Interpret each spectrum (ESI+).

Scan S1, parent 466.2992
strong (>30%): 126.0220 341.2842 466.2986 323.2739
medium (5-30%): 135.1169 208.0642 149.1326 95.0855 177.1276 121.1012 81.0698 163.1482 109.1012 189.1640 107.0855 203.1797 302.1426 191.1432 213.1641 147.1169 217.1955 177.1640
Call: Assigned ions: 341.2842 C24H37O+, 126.0220 C2H8NO3S+. Ion formula C26H44NO4S+; adduct and structure open. tR 547 s.

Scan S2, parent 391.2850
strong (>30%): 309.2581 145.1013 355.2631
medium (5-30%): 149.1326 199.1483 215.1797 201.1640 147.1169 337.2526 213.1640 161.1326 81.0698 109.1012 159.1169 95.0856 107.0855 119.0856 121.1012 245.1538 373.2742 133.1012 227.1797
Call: Fragments: 355.2631 C24H35O2+, 309.2581 C23H33+, 149.1326 C11H17+, 145.1013 C11H13+. 12-Ketolithocholic acid, C24H38O4, [M+H]+, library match (level 2). SMILES CC(CCC(=O)O)C1CCC2C3CCC4CC(O)CCC4(C)C3CC(=O)C12C. tR 544 s.

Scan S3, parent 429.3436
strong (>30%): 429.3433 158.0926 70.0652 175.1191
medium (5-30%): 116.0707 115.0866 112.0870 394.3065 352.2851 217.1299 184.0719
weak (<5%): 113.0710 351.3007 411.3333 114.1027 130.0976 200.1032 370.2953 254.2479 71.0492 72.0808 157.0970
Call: Peaks explained: 175.1191 C6H15N4O2+, 158.0926 C6H12N3O2+, 116.0707 C5H10NO2+, 70.0652 C4H8N+. C22H45N4O4+; most likely C22H44N4O4 as [M+H]+. No structure assigned. Likely class: Carboxylic acids and derivatives. tR 543 s.
Candidates for C22H44N4O4 [M+H]+, with the chance of each: 3-hydroxyhexadecanoyl arginine, CCCCCCCCCCCCCC(O)CC(=O)NC(CCCNC(=N)N)C(=O)O (in silico): 0.12; other: 0.88

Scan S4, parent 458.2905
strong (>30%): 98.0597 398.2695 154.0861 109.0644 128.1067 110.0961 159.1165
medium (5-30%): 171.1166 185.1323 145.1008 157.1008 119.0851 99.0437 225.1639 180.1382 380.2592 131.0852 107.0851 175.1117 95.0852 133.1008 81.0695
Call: Peaks explained: 398.2695 C25H36NO3+, 154.0861 C8H12NO2+, 128.1067 C7H14NO+, 110.0961 C7H12N+, 109.0644 C7H9O+, 98.0597 C5H8NO+. Ion formula C27H40NO5+; adduct and structure open. tR 547 s.

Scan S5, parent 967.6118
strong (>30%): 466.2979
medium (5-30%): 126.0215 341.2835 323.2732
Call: Ion formula C52H91N2O10S2+; adduct and structure open. Likely class: Steroids and steroid derivatives. tR 548 s.

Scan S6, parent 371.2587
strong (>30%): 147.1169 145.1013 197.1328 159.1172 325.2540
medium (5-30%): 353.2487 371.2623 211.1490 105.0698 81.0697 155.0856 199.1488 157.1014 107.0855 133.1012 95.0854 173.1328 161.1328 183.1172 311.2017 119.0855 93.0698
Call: Ion formula C24H35O3+; adduct and structure open. Likely class: Steroids and steroid derivatives. tR 548 s.

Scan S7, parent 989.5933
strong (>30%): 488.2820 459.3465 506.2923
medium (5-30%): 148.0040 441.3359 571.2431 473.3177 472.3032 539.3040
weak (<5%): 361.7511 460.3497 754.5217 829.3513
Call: Ion formula C52H90N2NaO10S2+; adduct and structure open. tR 548 s.

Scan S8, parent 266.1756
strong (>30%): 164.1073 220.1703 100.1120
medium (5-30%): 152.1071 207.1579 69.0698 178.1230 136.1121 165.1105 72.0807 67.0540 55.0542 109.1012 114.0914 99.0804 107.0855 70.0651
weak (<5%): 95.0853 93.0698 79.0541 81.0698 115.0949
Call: Ion formula C15H24NO3+; adduct and structure open. tR 544 s.

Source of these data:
Organism: Burkholderia
Acquired on: Orbitrap ID-X
Study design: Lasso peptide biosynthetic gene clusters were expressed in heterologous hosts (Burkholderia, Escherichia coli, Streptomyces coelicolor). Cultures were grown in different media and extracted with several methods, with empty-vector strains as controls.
Sample metadata: medium: 2S4G; method: Orbitrap ID-X LC-MS/MS; extract: butanol
Title: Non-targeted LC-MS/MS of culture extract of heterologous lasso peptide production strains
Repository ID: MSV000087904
